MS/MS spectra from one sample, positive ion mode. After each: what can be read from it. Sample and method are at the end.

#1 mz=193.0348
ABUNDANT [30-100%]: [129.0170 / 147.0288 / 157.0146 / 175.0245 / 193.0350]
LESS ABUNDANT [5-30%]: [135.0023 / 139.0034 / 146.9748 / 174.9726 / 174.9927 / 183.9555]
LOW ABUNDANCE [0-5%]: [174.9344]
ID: Neutral formula C6H8O7 ([M+H]+); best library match Citric acid, SMILES O=C(O)CC(O)(CC(=O)O)C(=O)O. (Organic acids and derivatives / Carboxylic acids and derivatives). Observed at 2.5 min.

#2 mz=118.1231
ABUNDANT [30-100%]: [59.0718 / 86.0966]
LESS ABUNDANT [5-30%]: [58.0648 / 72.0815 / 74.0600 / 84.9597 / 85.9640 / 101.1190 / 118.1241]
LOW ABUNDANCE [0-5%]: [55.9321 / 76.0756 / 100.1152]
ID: Ion formula C6H16NO+; adduct and structure open. Estimated probability 1.00. Observed at 2.5 min.
Structure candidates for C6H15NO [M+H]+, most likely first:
  N,N-diethylethanamine oxide, CC[N+]([O-])(CC)CC, p=0.11
  none of these, p=0.89

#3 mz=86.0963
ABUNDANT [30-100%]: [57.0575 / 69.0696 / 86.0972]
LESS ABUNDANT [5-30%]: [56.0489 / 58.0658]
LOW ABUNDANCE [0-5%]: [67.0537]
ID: Likely formula C5H11N ([M+H]+, ion C5H12N+). Estimated probability 0.92. Observed at 2.8 min.
Structure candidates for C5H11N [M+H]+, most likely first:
  pentan-2-imine, CCCC(C)=N, p=0.12
  2-methylbutan-1-imine, CCC(C)C=N, p=0.07
  none of these, p=0.81

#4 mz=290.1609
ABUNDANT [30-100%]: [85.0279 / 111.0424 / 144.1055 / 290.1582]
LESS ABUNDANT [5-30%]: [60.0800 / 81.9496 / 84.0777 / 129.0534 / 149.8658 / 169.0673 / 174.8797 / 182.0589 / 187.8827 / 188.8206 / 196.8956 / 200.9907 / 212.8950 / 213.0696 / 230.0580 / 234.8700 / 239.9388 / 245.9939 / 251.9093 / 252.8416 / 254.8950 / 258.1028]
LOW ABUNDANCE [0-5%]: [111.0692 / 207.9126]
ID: Level 3: CAR 6:1;O2 | C13H23NO6 | [M+H]+. Observed at 4.1 min.

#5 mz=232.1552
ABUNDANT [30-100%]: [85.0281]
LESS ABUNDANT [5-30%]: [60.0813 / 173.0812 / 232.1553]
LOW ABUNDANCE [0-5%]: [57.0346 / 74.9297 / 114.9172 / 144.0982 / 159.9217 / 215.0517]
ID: Level 3: CAR 4:0 | C11H21NO4 | [M+H]+. Observed at 4.1 min.

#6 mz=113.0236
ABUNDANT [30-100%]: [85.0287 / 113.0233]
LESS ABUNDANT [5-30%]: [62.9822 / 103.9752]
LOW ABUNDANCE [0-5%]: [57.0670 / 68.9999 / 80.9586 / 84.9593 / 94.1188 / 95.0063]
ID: Likely formula C5H4O3 ([M+H]+, ion C5H5O3+). Estimated probability 0.91. Observed at 4.2 min.

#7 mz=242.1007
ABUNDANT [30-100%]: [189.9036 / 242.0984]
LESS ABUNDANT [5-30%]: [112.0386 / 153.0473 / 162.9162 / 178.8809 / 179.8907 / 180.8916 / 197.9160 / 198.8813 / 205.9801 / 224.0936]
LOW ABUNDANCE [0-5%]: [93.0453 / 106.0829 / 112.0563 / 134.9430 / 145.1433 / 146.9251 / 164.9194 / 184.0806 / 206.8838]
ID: Not annotated. Observed at 4.8 min.

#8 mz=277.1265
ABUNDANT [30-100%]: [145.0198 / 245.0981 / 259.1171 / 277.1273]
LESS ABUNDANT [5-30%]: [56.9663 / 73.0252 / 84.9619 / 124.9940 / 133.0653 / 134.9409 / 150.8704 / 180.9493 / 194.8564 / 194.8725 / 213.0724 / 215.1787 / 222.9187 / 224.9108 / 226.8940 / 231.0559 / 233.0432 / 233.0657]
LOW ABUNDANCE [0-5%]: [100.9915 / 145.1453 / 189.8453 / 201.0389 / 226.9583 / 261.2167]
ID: No confident match or formula. Observed at 4.9 min.

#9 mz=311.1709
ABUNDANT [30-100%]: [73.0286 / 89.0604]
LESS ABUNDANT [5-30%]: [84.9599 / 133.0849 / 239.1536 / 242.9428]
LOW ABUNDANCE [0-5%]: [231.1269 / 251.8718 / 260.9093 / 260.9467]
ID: Ion formula C13H27O8+; adduct and structure open. Another ion of the same compound would help confirm this. Estimated probability 0.95. Observed at 7.3 min.

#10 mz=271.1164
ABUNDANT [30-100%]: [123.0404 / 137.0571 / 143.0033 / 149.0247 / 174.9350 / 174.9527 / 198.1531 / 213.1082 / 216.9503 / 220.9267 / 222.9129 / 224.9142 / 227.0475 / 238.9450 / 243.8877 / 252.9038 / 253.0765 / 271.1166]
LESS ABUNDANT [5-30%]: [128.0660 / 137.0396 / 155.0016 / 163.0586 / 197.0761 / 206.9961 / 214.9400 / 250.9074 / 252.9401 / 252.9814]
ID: No confident match or formula. Observed at 7.7 min.

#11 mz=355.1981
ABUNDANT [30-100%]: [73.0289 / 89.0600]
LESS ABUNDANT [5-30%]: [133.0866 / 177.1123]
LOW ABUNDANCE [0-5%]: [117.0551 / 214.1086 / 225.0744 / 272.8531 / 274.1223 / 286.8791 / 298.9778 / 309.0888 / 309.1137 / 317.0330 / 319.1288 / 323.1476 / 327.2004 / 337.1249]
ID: Likely formula C15H30O9 ([M+H]+, ion C15H31O9+). Estimated probability 0.96. Observed at 7.8 min.
Structure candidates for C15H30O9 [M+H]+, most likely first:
  O=COCCOCCOCCOCCOCCOCCOCCO (in silico), p=0.22
  none of these, p=0.78

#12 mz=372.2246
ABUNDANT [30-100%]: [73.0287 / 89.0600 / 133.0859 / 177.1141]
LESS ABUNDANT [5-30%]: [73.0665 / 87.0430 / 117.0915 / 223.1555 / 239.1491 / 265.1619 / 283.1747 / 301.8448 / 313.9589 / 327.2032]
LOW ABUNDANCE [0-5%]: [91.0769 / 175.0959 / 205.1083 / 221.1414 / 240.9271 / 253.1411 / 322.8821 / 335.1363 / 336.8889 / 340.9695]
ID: Likely formula C15H30O9 ([M+NH4]+, ion C15H34NO9+). Class: Carboxylic acids and derivatives. Estimated probability 0.96. Observed at 7.8 min.
Structure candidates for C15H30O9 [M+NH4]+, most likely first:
  O=COCCOCCOCCOCCOCCOCCOCCO (in silico), p=0.22
  O=C(O)CCOCCOCCOCCOCCOCCOCCO, p=0.05
  none of these, p=0.73

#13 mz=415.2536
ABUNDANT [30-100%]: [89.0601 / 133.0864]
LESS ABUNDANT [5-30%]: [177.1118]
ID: Best structure, with high confidence: Nonaethylene glycol, OCCOCCOCCOCCOCCOCCOCCOCCOCCO (C18H38O10, [M+H]+). Class: Organooxygen compounds. Estimated probability 0.92. Observed at 8.0 min.
Structure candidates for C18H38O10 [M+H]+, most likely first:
  Nonaethylene glycol, OCCOCCOCCOCCOCCOCCOCCOCCOCCO, p=0.92
  none of these, p=0.08

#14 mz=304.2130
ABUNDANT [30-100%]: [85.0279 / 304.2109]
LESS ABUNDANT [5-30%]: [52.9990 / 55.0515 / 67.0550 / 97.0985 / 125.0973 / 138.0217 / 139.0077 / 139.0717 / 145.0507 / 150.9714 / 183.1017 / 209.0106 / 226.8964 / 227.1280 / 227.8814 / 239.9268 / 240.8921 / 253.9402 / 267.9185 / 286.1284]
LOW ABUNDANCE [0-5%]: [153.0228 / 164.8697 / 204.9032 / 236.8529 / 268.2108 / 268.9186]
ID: Ion formula C15H30NO5+; adduct and structure open. Class: Fatty Acyls. Estimated probability 0.96. Observed at 8.6 min.

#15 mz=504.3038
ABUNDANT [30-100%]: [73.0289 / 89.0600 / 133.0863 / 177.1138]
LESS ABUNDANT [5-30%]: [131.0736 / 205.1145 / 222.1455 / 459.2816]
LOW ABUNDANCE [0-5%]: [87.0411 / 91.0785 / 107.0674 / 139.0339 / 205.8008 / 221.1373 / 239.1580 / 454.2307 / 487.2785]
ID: Likely formula C21H42O12 ([M+NH4]+, ion C21H46NO12+). Estimated probability 0.92. Observed at 9.1 min.

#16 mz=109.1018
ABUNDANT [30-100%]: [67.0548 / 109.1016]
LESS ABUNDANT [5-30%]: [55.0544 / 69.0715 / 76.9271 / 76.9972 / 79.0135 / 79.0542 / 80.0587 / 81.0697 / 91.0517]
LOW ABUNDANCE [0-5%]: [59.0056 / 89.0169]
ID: Ion formula C8H13+; adduct and structure open. Estimated probability 0.99. Observed at 9.5 min.

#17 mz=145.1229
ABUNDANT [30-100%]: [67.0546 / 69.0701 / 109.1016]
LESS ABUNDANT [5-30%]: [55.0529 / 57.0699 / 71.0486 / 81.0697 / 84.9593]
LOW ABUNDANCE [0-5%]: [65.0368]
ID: Likely formula C8H16O2 ([M+H]+, ion C8H17O2+). Estimated probability 0.93. Observed at 9.5 min.

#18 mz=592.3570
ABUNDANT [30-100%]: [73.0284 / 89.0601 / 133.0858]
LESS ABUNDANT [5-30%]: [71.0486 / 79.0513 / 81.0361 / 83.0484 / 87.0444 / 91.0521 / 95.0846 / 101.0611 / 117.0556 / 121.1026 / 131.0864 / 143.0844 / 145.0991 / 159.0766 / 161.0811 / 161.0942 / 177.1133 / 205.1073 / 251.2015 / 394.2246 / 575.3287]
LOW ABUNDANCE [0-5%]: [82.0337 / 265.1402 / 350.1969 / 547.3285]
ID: Likely formula C25H50O14 ([M+NH4]+, ion C25H54NO14+). Class: Carboxylic acids and derivatives. Estimated probability 0.92. Observed at 9.7 min.
Structure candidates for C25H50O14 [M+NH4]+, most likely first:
  O=COCCOCCOCCOCCOCCOCCOCCOCCOCCOCCOCCOCCO (in silico), p=0.19
  COC(=O)COCCOCCOCCOCCOCCOCCOCCOCCOCCOCCOCCO, p=0.05
  O=C(O)CCOCCOCCOCCOCCOCCOCCOCCOCCOCCOCCOCCO, p=0.04
  none of these, p=0.72

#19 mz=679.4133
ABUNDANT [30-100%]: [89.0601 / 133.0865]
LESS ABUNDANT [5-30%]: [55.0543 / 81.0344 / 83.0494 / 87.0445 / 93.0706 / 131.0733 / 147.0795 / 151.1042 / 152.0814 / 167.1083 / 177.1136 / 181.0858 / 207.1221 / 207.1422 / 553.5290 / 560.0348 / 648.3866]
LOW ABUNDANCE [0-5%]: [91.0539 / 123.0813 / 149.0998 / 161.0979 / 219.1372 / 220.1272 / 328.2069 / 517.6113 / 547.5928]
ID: Best structure, with high confidence: HO-PEG15-OH, OCCOCCOCCOCCOCCOCCOCCOCCOCCOCCOCCOCCOCCOCCOCCO (C30H62O16, [M+H]+). Class: Organooxygen compounds. Estimated probability 0.92. Observed at 9.9 min.
Structure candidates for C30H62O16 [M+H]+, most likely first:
  HO-PEG15-OH, OCCOCCOCCOCCOCCOCCOCCOCCOCCOCCOCCOCCOCCOCCOCCO, p=0.92
  none of these, p=0.08

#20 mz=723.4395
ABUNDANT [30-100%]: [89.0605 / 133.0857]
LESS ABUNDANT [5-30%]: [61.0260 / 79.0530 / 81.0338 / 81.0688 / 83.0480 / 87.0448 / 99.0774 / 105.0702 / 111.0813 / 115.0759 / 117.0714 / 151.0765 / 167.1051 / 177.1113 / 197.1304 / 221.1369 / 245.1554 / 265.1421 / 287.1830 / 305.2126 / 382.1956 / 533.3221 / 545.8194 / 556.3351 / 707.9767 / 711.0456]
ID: Best structure, with high confidence: HO-PEG16-OH, OCCOCCOCCOCCOCCOCCOCCOCCOCCOCCOCCOCCOCCOCCOCCOCCO (C32H66O17, [M+H]+). Estimated probability 0.98. Observed at 10.1 min.
Structure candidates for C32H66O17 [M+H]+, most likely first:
  HO-PEG16-OH, OCCOCCOCCOCCOCCOCCOCCOCCOCCOCCOCCOCCOCCOCCOCCOCCO, p=0.98
  none of these, p=0.02

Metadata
Source: Mus musculus
Mass spectrometer: 6545 Q-TOF LC/MS
Treatment: IL-4 engineered extracellular vesicles
Latitude and longitude as deposited: 40.00 N, 83.02 W
Health: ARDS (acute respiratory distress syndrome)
Material: bronchoalveolar lavage fluid
Extract: chloroform-methanol-water (1:3:1)
Project: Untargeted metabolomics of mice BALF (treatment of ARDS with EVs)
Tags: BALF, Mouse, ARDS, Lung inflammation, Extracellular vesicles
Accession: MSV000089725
